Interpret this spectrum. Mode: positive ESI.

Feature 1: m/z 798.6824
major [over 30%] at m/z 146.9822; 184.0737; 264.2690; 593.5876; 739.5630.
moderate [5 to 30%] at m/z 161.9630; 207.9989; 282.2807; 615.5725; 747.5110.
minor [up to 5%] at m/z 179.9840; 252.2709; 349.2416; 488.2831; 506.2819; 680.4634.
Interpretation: Fragments are those of a hexosylceramide. Mass fits HexCer 18:1;O2/23:0, C47H91NO8, as [M+H]+. Retention 24.3 min.

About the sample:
Source: Homo sapiens
Mass spectrometer: LTQ Orbitrap Velos
Run details: strain: HEK293T cell line; genotype: empty vector control; material: cultured cells (lipid extract); method: positive ion mode lipidomics, LC-MS/MS
Study: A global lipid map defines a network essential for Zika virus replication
